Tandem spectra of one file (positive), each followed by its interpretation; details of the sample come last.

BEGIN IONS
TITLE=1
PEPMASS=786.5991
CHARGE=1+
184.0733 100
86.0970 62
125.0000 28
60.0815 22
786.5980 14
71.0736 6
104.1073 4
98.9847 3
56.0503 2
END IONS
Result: phosphatidylcholine; PC 36:2; C44H84NO8P; [M+H]+. RT 8.8 min.
Annotated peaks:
786.5980 C44H85NO8P+ (precursor)
184.0733 C5H15NO4P+
125.0000 C2H6O4P+
86.0970 C5H12N+
60.0815 C3H10N+

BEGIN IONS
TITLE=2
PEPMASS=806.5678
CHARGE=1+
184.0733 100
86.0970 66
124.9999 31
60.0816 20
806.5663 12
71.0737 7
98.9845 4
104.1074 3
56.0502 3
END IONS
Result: [M+H]+ of PC 38:6, C46H80NO8P (rule-based lipid annotation). RT 8.8 min.
Annotated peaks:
806.5663 C46H81NO8P+ (precursor)
184.0733 C5H15NO4P+
124.9999 C2H6O4P+
98.9845 H4O4P+
86.0970 C5H12N+
60.0816 C3H10N+

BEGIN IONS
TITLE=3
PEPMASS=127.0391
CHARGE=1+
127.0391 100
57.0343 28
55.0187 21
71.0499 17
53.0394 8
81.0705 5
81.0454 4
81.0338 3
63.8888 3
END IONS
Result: Composition C6H7O3+; not identified further. Class: Pyrans. (p = 1.00). RT 8.8 min.
Annotated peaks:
127.0391 C6H7O3+ (precursor)
81.0338 C5H5O+ loss of CH2O2
71.0499 C4H7O+ loss of C2O2
57.0343 C3H5O+ loss of C3H2O2
55.0187 C3H3O+ loss of C3H4O2
53.0394 C4H5+ loss of C2H2O3

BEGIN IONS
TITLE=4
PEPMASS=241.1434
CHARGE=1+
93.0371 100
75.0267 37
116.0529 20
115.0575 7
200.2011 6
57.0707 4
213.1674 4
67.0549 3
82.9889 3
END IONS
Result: No annotation. RT 8.8 min.

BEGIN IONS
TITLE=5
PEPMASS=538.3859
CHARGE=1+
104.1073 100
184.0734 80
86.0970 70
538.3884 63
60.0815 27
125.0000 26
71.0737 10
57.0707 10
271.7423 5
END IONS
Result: [M+H]+ of LPC 19:0, C27H56NO7P (rule-based lipid annotation). RT 8.8 min.
Annotated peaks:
538.3884 C27H57NO7P+ (precursor)
184.0734 C5H15NO4P+
125.0000 C2H6O4P+
104.1073 C5H14NO+
86.0970 C5H12N+
60.0815 C3H10N+
57.0707 C4H9+

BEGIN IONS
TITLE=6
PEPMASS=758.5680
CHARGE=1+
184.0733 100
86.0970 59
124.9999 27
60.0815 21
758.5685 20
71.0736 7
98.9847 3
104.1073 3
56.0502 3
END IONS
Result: phosphatidylcholine; PC 34:2; C42H80NO8P; [M+H]+. Only the total of carbons and double bonds is known. RT 8.8 min.
Annotated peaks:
758.5685 C42H81NO8P+ (precursor)
184.0733 C5H15NO4P+
124.9999 C2H6O4P+
86.0970 C5H12N+
60.0815 C3H10N+

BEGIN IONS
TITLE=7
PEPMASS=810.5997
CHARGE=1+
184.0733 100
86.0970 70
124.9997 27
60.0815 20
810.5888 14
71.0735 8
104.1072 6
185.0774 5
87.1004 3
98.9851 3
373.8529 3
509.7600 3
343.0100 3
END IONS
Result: PC 38:4, C46H84NO8P, [M+H]+; phosphatidylcholine by its class-specific fragments. RT 8.9 min.
Annotated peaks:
184.0733 C5H15NO4P+
124.9997 C2H6O4P+
104.1072 C5H14NO+
86.0970 C5H12N+
60.0815 C3H10N+

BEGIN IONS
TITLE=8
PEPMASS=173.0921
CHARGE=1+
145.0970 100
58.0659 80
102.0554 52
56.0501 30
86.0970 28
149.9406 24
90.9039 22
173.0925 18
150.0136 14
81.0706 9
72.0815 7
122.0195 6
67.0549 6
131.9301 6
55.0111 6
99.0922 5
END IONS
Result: Composition C7H13N2O3+; not identified further. Class: Carboxylic acids and derivatives. (p = 0.99). RT 8.9 min.
Annotated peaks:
173.0925 C7H13N2O3+ (precursor)
145.0970 C6H13N2O2+ loss of CO
102.0554 C4H8NO2+ loss of C3H5NO
99.0922 C5H11N2+ loss of C2H2O3
86.0970 C5H12N+ loss of C2HNO3
81.0706 C6H9+ loss of CH4N2O3
72.0815 C4H10N+
67.0549 C5H7+
58.0659 C3H8N+
56.0501 C3H6N+

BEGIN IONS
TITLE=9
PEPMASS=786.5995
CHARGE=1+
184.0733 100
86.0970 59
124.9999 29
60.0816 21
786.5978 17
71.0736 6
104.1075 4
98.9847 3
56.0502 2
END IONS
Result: [M+H]+ of PC 36:2, C44H84NO8P (rule-based lipid annotation). RT 8.9 min.
Annotated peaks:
786.5978 C44H85NO8P+ (precursor)
184.0733 C5H15NO4P+
124.9999 C2H6O4P+
86.0970 C5H12N+
60.0816 C3H10N+

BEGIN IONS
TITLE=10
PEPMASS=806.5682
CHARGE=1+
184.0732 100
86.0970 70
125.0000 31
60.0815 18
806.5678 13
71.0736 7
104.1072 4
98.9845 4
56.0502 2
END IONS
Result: Level 3: PC 38:6 | C46H80NO8P | [M+H]+. RT 8.9 min.
Annotated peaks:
806.5678 C46H81NO8P+ (precursor)
184.0732 C5H15NO4P+
125.0000 C2H6O4P+
86.0970 C5H12N+
60.0815 C3H10N+

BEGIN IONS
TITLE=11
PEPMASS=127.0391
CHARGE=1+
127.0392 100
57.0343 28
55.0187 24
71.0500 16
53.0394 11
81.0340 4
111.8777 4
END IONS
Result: Composition C6H7O3+; not identified further. Class: Pyrans. (p = 1.00). RT 8.9 min.
Annotated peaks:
127.0392 C6H7O3+ (precursor)
81.0340 C5H5O+ loss of CH2O2
71.0500 C4H7O+ loss of C2O2
57.0343 C3H5O+ loss of C3H2O2
55.0187 C3H3O+ loss of C3H4O2
53.0394 C4H5+ loss of C2H2O3

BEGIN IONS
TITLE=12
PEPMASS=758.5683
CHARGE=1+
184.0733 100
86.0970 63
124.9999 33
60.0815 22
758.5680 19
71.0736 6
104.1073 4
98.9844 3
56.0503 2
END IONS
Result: PC 34:2, C42H80NO8P, [M+H]+; phosphatidylcholine by its class-specific fragments. Only the total of carbons and double bonds is known. RT 8.9 min.
Annotated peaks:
758.5680 C42H81NO8P+ (precursor)
184.0733 C5H15NO4P+
124.9999 C2H6O4P+
86.0970 C5H12N+
60.0815 C3H10N+

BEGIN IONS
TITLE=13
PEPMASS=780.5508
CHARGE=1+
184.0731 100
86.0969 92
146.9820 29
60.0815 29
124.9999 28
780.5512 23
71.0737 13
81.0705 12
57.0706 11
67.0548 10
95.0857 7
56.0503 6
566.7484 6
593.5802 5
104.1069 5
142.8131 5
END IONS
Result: Composition C42H80NNaO8P+; not identified further. Class: Glycerophospholipids. Another ion of the same compound would help confirm this. (p = 0.98). RT 8.9 min.
Annotated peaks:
780.5512 C42H80NNaO8P+ (precursor)
146.9820 C2H5NaO4P+
104.1069 C5H14NO+
95.0857 C7H11+
86.0969 C5H12N+
81.0705 C6H9+
67.0548 C5H7+
60.0815 C3H10N+
57.0706 C4H9+
56.0503 C3H6N+

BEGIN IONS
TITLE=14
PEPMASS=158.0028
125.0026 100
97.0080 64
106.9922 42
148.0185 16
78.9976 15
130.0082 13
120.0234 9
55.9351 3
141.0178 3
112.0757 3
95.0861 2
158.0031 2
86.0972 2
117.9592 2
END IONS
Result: Unassigned. RT 9.0 min.

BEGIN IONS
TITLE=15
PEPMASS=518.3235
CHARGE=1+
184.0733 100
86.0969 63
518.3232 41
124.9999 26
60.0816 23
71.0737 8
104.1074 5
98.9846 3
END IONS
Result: Fragments are those of a lysophosphatidylcholine. Mass fits LPC 18:3, C26H48NO7P, as [M+H]+. RT 9.0 min.
Annotated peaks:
518.3232 C26H49NO7P+ (precursor)
184.0733 C5H15NO4P+
124.9999 C2H6O4P+
104.1074 C5H14NO+
86.0969 C5H12N+
60.0816 C3H10N+

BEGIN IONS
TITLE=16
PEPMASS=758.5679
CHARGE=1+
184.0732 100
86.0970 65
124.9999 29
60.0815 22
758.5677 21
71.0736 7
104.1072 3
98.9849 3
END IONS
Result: PC 34:2, C42H80NO8P, [M+H]+; phosphatidylcholine by its class-specific fragments. Sum composition; the individual chains are not resolved. RT 9.0 min.
Annotated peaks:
758.5677 C42H81NO8P+ (precursor)
184.0732 C5H15NO4P+
124.9999 C2H6O4P+
86.0970 C5H12N+
60.0815 C3H10N+

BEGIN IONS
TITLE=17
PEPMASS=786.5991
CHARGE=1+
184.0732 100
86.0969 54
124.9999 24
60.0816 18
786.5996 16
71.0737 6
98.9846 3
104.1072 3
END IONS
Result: Level 3: PC 36:2 | C44H84NO8P | [M+H]+. RT 9.0 min.
Annotated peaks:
786.5996 C44H85NO8P+ (precursor)
184.0732 C5H15NO4P+
124.9999 C2H6O4P+
86.0969 C5H12N+
60.0816 C3H10N+

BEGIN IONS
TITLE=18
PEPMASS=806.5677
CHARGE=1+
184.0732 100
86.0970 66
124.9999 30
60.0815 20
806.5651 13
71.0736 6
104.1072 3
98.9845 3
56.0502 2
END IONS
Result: phosphatidylcholine; PC 38:6; C46H80NO8P; [M+H]+. RT 9.0 min.
Annotated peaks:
806.5651 C46H81NO8P+ (precursor)
184.0732 C5H15NO4P+
124.9999 C2H6O4P+
86.0970 C5H12N+
60.0815 C3H10N+

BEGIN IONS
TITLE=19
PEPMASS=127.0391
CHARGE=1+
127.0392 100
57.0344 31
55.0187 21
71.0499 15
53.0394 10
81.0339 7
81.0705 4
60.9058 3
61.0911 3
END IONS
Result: Composition C6H7O3+; not identified further. Class: Pyrans. (p = 1.00). RT 9.0 min.
Annotated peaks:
127.0392 C6H7O3+ (precursor)
81.0339 C5H5O+ loss of CH2O2
71.0499 C4H7O+ loss of C2O2
57.0344 C3H5O+ loss of C3H2O2
55.0187 C3H3O+ loss of C3H4O2
53.0394 C4H5+ loss of C2H2O3

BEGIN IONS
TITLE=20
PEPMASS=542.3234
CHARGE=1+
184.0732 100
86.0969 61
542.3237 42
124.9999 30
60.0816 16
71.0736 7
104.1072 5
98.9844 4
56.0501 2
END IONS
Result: [M+H]+ of LPC 20:5, C28H48NO7P (rule-based lipid annotation). Double-bond position and branching are not determined. RT 9.0 min.
Annotated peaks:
542.3237 C28H49NO7P+ (precursor)
184.0732 C5H15NO4P+
124.9999 C2H6O4P+
104.1072 C5H14NO+
86.0969 C5H12N+
60.0816 C3H10N+

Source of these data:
Source: Mus musculus
Instrument: Q Exactive
Preparation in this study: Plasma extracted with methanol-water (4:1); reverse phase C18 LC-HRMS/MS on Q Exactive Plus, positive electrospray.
This injection: health: healthy; treatment: antibiotics; strain: C57Bl/6j; method: C18 positive, Q Exactive Plus; material: blood plasma; extract: methanol-water (4:1)
Study: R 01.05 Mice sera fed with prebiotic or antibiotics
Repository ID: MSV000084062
